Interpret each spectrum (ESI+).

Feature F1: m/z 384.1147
strong (>30%): 184.0732 252.0724 [C8H14NO8+]
medium (5-30%): 86.0970 125.0000 136.0617 162.0773 188.0565 192.0512 206.0669 234.0619
weak (<5%): 60.0815 148.0618
ID: Level 3: C14H17N5O8 | [M+H]+ | S-N6-succinyladenosine or isomer | O=C(O)CC(Nc1ncnc2c1ncn2C1OC(CO)C(O)C1O)C(=O)O. Compound class: Nucleosides, nucleotides, and analogues / Purine nucleosides. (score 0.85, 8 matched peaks). RT 281 s.

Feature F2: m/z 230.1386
strong (>30%): 85.0290 [C4H5O2+] 230.1384 [precursor]
medium (5-30%): 60.0816 [C3H10N+] 69.0342 [C4H5O+] 150.0549 [C8H8NO2+ loss of C3H12O2] 171.0650 [C8H11O4+ loss of C3H9N]
weak (<5%): 144.1018
ID: Lipid: CAR 4:1 (C11H19NO4, [M+H]+). RT 281 s.

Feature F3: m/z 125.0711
strong (>30%): 82.0531 111.0208 125.0710 [precursor]
medium (5-30%): 80.0503 [C5H6N+ loss of CH3NO] 81.0452 [C4H5N2+ loss of C2H4O] 97.0763 [C5H9N2+ loss of CO] 107.0606 [C6H7N2+ loss of H2O]
weak (<5%): 55.0185 55.0550 69.0340 [C4H5O+ loss of C2H4N2] 79.0548 81.0704 83.0497 83.0608 84.9601 96.0685 96.9473 97.0289 97.0400 97.0651 108.0448 [C6H6NO+ loss of NH3] 110.0477
ID: Composition C6H9N2O+; not identified further. RT 284 s.
Candidates for C6H8N2O [M+H]+, with the chance of each: 1-(1H-imidazol-5-yl)propan-2-one, CC(=O)Cc1cnc[nH]1 (0.06); 3-(1H-imidazol-5-yl)propanal, O=CCCc1cnc[nH]1 (0.05); 2-(1H-pyrrol-2-ylamino)acetaldehyde, O=CCNc1ccc[nH]1 (0.03); none of these (0.86)

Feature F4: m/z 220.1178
strong (>30%): 90.0554 [C3H8NO2+] 202.1071 [C9H16NO4+ loss of H2O] 220.1171 [precursor]
medium (5-30%): 72.0451 [C3H6NO+] 85.0652 [C5H9O+] 98.0241 [C4H4NO2+] 103.0757 [C5H11O2+] 116.0344 [C4H6NO3+] 124.0759 [C7H10NO+ loss of C2H8O4] 142.0860 [C7H12NO2+ loss of C2H6O3] 184.0967 [C9H14NO3+ loss of 2 H2O]
weak (<5%): 57.0704 [C4H9+] 59.0497 [C3H7O+] 67.0547 [C5H7+] 69.0705 [C5H9+] 70.0292 [C3H4NO+] 95.0492 [C6H7O+] 100.0397 [C4H6NO2+] 113.0598 [C6H9O2+] 160.0958 166.0858 [C9H12NO2+ loss of 3 H2O] 174.1125 [C8H16NO3+ loss of CH2O2]
ID: [M+H]+ of pantothenic acid (C9H17NO5); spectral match. O=C(O)CCNC(=O)C(O)C(C)(C)CO. Belongs to Organic oxygen compounds > Organooxygen compounds. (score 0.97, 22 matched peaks). RT 285 s.

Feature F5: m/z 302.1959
strong (>30%): 85.0289 [C4H5O2+] 302.1955 [precursor]
medium (5-30%): 57.0342 [C3H5O+] 60.0815 [C3H10N+] 81.0704 [C6H9+] 95.0859 [C7H11+] 103.0394 [C4H7O3+] 123.0806 [C8H11O+] 141.0910 [C8H13O2+]
weak (<5%): 67.0548 71.0496 102.0915 113.0599 [C6H9O2+] 144.1019 197.0803 213.0209 225.1115
ID: [M+H]+ of CAR 8:1;O, C15H27NO5 (rule-based lipid annotation). RT 285 s.

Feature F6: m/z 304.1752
strong (>30%): 85.0289 [C4H5O2+] 125.0597 [C7H9O2+] 304.1750 [precursor]
medium (5-30%): 60.0815 [C3H10N+] 69.0705 [C5H9+] 97.0652 [C6H9O+] 115.0755 [C6H11O2+] 143.0701 [C7H11O3+] 161.0806 [C7H13O4+] 227.0909 245.1015
weak (<5%): 57.0342 73.0654 [C4H9O+] 144.1018 [C7H14NO2+]
ID: Level 3: CAR 7:1;O2 | C14H25NO6 | [M+H]+. Only the carbons, unsaturation and extra oxygens of the chain are known. RT 286 s.

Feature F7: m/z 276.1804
strong (>30%): 85.0289 [C4H5O2+] 276.1802 [precursor]
medium (5-30%): 60.0815 [C3H10N+] 69.0705 [C5H9+] 103.0393 [C4H7O3+] 115.0756 [C6H11O2+] 145.0493 [C6H9O4+] 217.1067 [C10H17O5+ loss of C3H9N]
weak (<5%): 55.0551 97.0652 121.0285 144.1018 199.0960
ID: Fragments are those of a acylcarnitine. Mass fits CAR 6:0;O, C13H25NO5, as [M+H]+. Only the carbons, unsaturation and extra oxygens of the chain are known. RT 287 s.

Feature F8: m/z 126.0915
strong (>30%): 98.0604 [C5H8NO+ loss of C2H4] 126.0914 [precursor]
medium (5-30%): 80.0500 [C5H6N+ loss of C2H6O] 84.9603 108.0447
weak (<5%): 53.0393 [C4H5+ loss of C3H7NO] 55.0185 69.0341 [C4H5O+ loss of C3H7N] 70.0657 [C4H8N+ loss of C3H4O] 81.0340 81.0703 82.0658 96.9485 98.0966 99.0443
ID: Composition C7H12NO+; not identified further. Possibly formed in the source. RT 287 s.

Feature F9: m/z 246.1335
strong (>30%): 86.0242 [C3H4NO2+] 132.0291 [C4H6NO4+] 188.0915 [C8H14NO4+ loss of C3H6O] 200.1279 [C10H18NO3+ loss of CH2O2]
medium (5-30%): 96.0814 [C6H10N+] 112.1124 [C7H14N+] 142.0861 [C7H12NO2+] 154.1225 [C9H16NO+ loss of C2H4O4] 246.1334 [precursor]
weak (<5%): 58.0294 [C2H4NO+] 69.0705 76.0399 86.0969 104.0343 [C3H6NO3+] 158.1176 160.0964 228.1227
ID: Composition C11H20NO5+; not identified further. Class: Carboxylic acids and derivatives. Possibly formed in the source. RT 287 s.

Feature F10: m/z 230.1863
strong (>30%): 126.0914 [C7H12NO+] 185.1283 [C9H17N2O2+ loss of C2H7N]
medium (5-30%): 97.0080 98.0604 [C5H8NO+] 100.0759 [C5H10NO+] 106.9920 125.0025 125.1074 [C7H13N2+] 143.1178 [C7H15N2O+ loss of C4H9NO] 207.0441
weak (<5%): 85.0290 165.0337 179.0494 189.0333
ID: Composition C11H24N3O2+; not identified further. Class: Carboxylic acids and derivatives. RT 288 s.

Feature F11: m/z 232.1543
strong (>30%): 85.0289 [C4H5O2+] 232.1537 [precursor]
medium (5-30%): 60.0816 [C3H10N+] 173.0805 [C8H13O4+ loss of C3H9N] 186.1118
weak (<5%): 71.0498 [C4H7O+] 129.0480 152.0700 157.0429 174.1278 186.0221 214.0531
ID: CAR 4:0, C11H22NO4, [M]+ (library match). Belongs to acylcarnitine. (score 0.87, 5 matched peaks). RT 289 s.

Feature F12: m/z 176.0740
strong (>30%): 58.9958 [C2H3S+] 72.0814 [C4H10N+] 87.0268 [C4H7S+ loss of C3H7NO2] 125.0026 130.0685 [C6H12NS+ loss of CH2O2] 159.0473 [C7H11O2S+ loss of NH3] 176.0735 [precursor]
medium (5-30%): 55.0186 [C3H3O+] 76.0222 [C2H6NS+] 85.0111 [C4H5S+ loss of C3H9NO2] 86.9904 [C3H3OS+ loss of C4H11NO] 88.0398 [C3H6NO2+ loss of C4H8S] 97.0080 105.0008 [C3H5O2S+ loss of C4H9N] 106.9922 113.0421 [C6H9S+ loss of CH5NO2] 158.0026
weak (<5%): 74.0065 78.9975 84.0814 148.0183 166.0293
ID: Ion C7H14NO2S+, likely [M+H]+ of C7H13NO2S; structure open. Class: Carboxylic acids and derivatives. RT 289 s.
Candidates for C7H13NO2S [M+H]+, with the chance of each: 2-propyl-1,3-thiazolidine-4-carboxylic acid, CCCC1NC(C(=O)O)CS1 (0.42); 2-propan-2-yl-1,3-thiazolidine-4-carboxylic acid, CC(C)C1NC(C(=O)O)CS1 (0.15); none of these (0.43)

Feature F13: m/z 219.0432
strong (>30%): 146.0600 173.0378 [C6H9N2O2S+ loss of CH2O2]
medium (5-30%): 56.0503 [C3H6N+] 131.0602 201.0326 [C7H9N2O3S+ loss of H2O] 201.1017 219.0431 [precursor]
weak (<5%): 83.0609 [C4H7N2+] 85.0766 111.0554 140.0580 173.0702 173.1066
ID: Composition C7H11N2O4S+; not identified further. RT 290 s.

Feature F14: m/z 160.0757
strong (>30%): 118.0655 [C8H8N+ loss of C2H2O] 132.0807 [C9H10N+ loss of CO] 133.0842 160.0754 [precursor]
medium (5-30%): 115.0546 [C9H7+ loss of CH3NO] 117.0577 130.0649 [C9H8N+ loss of CH2O] 131.0677 142.0648 [C10H8N+ loss of H2O] 143.0684
weak (<5%): 72.0813 113.9637 114.0914 116.0577 132.0445
ID: Ion C10H10NO+, likely [M+H]+ of C10H9NO; structure open. Class: Indoles and derivatives. RT 291 s.
Candidates for C10H9NO [M+H]+, with the chance of each: Indole-3-acetaldehyde, O=CCc1c[nH]c2ccccc12 (0.29); none of these (0.71)

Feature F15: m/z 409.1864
strong (>30%): 146.0598 [C9H8NO+] 188.0703 [C11H10NO2+] 205.0969 [C11H13N2O2+]
medium (5-30%): 118.0652 [C8H8N+] 144.0806 [C10H10N+] 159.0918 [C10H11N2+]
weak (<5%): 110.8833 119.9684 132.0807 170.0600
ID: Composition C22H25N4O4+; not identified further. Class: Indoles and derivatives. RT 291 s.

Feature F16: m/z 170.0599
strong (>30%): 170.0598 [precursor]
medium (5-30%): 115.0544 [C9H7+ loss of C2HNO] 128.9509 142.0650 [C10H8N+ loss of CO] 146.9613
weak (<5%): 55.9350 69.9631 88.9687 97.0077 123.9654 124.0758 148.0178 152.0702 160.0745
ID: Composition C11H8NO+; not identified further. Possibly formed in the source. RT 292 s.

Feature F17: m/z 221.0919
strong (>30%): 158.0599 [C10H8NO+ loss of CH5NO2] 175.0865 [C10H11N2O+ loss of CH2O2] 221.0923 [precursor]
medium (5-30%): 130.0652 [C9H8N+ loss of C2H5NO3] 132.0444 [C8H6NO+ loss of C3H7NO2] 157.0759 [C10H9N2+ loss of CH2O2 + H2O] 174.9846 198.0007
weak (<5%): 67.0548 81.0704 [C6H9+] 94.0655 151.0182 175.0330 181.0716 203.0817 204.0650
ID: Ion C11H13N2O3+, likely [M+H]+ of C11H12N2O3; structure open. RT 293 s.
Candidates for C11H12N2O3 [M+H]+, with the chance of each: Oxindolylalanine, NC(CC1C(=O)Nc2ccccc21)C(=O)O (0.37); O=C(O)C1CC2c3ccccc3NOC2N1 (0.04); 2-(3-amino-2-oxo-3,4-dihydro-1H-quinolin-4-yl)acetic acid, NC1C(=O)Nc2ccccc2C1CC(=O)O (0.04); O=C(O)C1CC2(O)c3ccccc3NC2N1 (0.03); none of these (0.52)

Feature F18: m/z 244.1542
strong (>30%): 85.0290 [C4H5O2+] 244.1541 [precursor]
medium (5-30%): 83.0497 [C5H7O+] 185.0807 [C9H13O4+ loss of C3H9N]
weak (<5%): 55.0550 [C4H7+] 60.0816 [C3H10N+] 101.0601 [C5H9O2+] 142.0498 169.0863 198.1123
ID: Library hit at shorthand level: CAR 5:1 | C12H22NO4 | [M]+. Belongs to acylcarnitine. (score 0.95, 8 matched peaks). RT 293 s.

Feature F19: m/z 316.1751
strong (>30%): 85.0289 [C4H5O2+] 316.1751 [precursor]
medium (5-30%): 60.0815 [C3H10N+] 81.0704 [C6H9+] 109.0650 [C7H9O+] 137.0596 [C8H9O2+] 211.0962 [C11H15O4+] 257.1012
weak (<5%): 57.0343 127.0755 144.1017 [C7H14NO2+] 155.0700 239.0904
ID: acylcarnitine; CAR 8:2;O2; C15H25NO6; [M+H]+. RT 294 s.

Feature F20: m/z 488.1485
strong (>30%): 312.1160 [C22H16O2+•] 488.1479 [precursor]
medium (5-30%): 70.0658 [C4H8N+] 226.0318 236.0941 [C15H12N2O+•] 237.1017 243.0583 269.0739
weak (<5%): 198.0371 203.0632 208.0998 210.0788 262.1100 295.0898
ID: Ion C23H26N3O7S+, likely [M+H]+ of C23H25N3O7S; structure open. Class: Benzothiazepines. RT 295 s.
Candidates for C23H25N3O7S [M+H]+, with the chance of each: O=C(O)C1OC(Oc2ccc3c(c2)Sc2ccccc2C(N2CCNCC2)=N3)C(O)C(O)C1O (in silico) (0.23); none of these (0.77)

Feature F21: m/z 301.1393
strong (>30%): 81.0704 [C6H9+] 84.0449 [C4H6NO+] 109.0651 [C7H9O+] 130.0499 [C5H8NO3+] 137.0597 [C8H9O2+] 154.0861 [C8H12NO2+] 265.1179 283.1286 301.1390 [precursor]
medium (5-30%): 67.0549 [C5H7+] 83.0609 [C4H7N2+] 85.0654 [C5H9O+] 101.0713 [C4H9N2O+] 102.0553 [C4H8NO2+] 127.0753 [C7H11O2+] 129.0659 [C5H9N2O2+] 147.0763 [C5H11N2O3+] 172.0967 [C8H14NO3+] 238.1070 256.1176 266.1022 [C13H16NO5+ loss of H2O + NH3] 284.1126
ID: Ion C13H21N2O6+, likely [M+H]+ of C13H20N2O6; structure open. Class: Carboxylic acids and derivatives. RT 295 s.

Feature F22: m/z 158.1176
strong (>30%): 112.1123 [C7H14N+ loss of CH2O2] 125.0026
medium (5-30%): 56.0503 [C3H6N+] 69.0706 [C5H9+ loss of C3H7NO2] 74.0243 [C2H4NO2+ loss of C6H12] 95.0860 [C7H11+ loss of CH5NO2] 97.0080 106.9922 158.1173 [precursor]
weak (<5%): 55.9352 67.0550 70.0658 78.9976 140.1067
ID: Composition C8H16NO2+; not identified further. Class: Carboxylic acids and derivatives. RT 295 s.
Candidates for C8H15NO2 [M+H]+, with the chance of each: 2-aminooct-5-enoic acid, CCC=CCCC(N)C(=O)O (0.28); 5-propylpyrrolidine-2-carboxylic acid, CCCC1CCC(C(=O)O)N1 (0.04); none of these (0.68)

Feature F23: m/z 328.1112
strong (>30%): 237.1019 [C15H13N2O+ loss of C2H5NOS] 280.1441 328.1109 [precursor]
medium (5-30%): 70.0658 [C4H8N+] 211.0863 [C13H11N2O+]
weak (<5%): 72.0815 [C4H10N+] 87.0922 89.0602 90.0920 210.0781 212.0707 214.0318 [C12H8NOS+] 243.0589 [C13H11N2OS+ loss of C4H7NO] 256.8262 263.1184 [C17H15N2O+ loss of H3NOS] 283.2628 285.0691
ID: Ion C17H18N3O2S+, likely [M+H]+ of C17H17N3O2S; structure open. Class: Benzothiazepines. RT 295 s.
Candidates for C17H17N3O2S [M+H]+, with the chance of each: O=S1c2cc(O)ccc2N=C(N2CCNCC2)c2ccccc21 (in silico) (0.04); O=S1c2ccccc2N=C(N2CCNCC2)c2c(O)cccc21 (in silico) (0.03); O=S1c2ccccc2N=C(N2CCNCC2)c2ccc(O)cc21 (in silico) (0.03); none of these (0.90)

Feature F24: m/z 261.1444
strong (>30%): 84.0450 [C4H6NO+] 86.0969 [C5H12N+] 132.1019 [C6H14NO2+] 197.1284 261.1447 [precursor]
medium (5-30%): 116.0710 130.0499 [C5H8NO3+] 158.0601 169.1334 175.0862 198.1125 [C10H16NO3+ loss of CH5NO2] 244.1178 [C11H18NO5+ loss of NH3]
weak (<5%): 69.0706 70.0657 86.0606 [C4H8NO+] 102.0551 [C4H8NO2+] 130.0654 136.0755 141.1025 142.0497 [C6H8NO3+] 215.1174 243.1351 [C11H19N2O4+ loss of H2O]
ID: Formula C11H20N2O5, ion [M+H]+. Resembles gamma-Glutamylleucine (CC(C)CC(NC(=O)CCC(N)C(=O)O)C(=O)O) but not peak for peak; possibly an isomer. Belongs to Organic acids and derivatives > Carboxylic acids and derivatives. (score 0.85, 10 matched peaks). RT 297 s.

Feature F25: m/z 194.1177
strong (>30%): 135.0440 [C8H7O2+ loss of C3H9N] 194.1174 [precursor]
medium (5-30%): 58.0659 [C3H8N+] 69.0705 [C5H9+] 107.0494 [C7H7O+ loss of C4H9NO] 115.0757 [C6H11O2+ loss of C5H5N] 170.9731 177.0739
weak (<5%): 63.0072 73.0655 82.9337 97.0654 [C6H9O+ loss of C5H7NO] 108.9614 109.9587 120.0809 121.0541 128.1070 [C7H14NO+ loss of C4H2O] 141.9699 148.0756 149.0595 176.1072
ID: Ion C11H16NO2+, likely [M+H]+ of C11H15NO2; structure open. RT 298 s.

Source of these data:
Species: Homo sapiens
Acquired on: Q Exactive Plus
Study design: Demo dataset from two patients with COVID-19, prepared for a feature-based molecular networking workshop.
Sample: clinical group: COVID-19
Dataset: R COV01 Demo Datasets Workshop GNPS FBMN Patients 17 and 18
Keywords: COVID
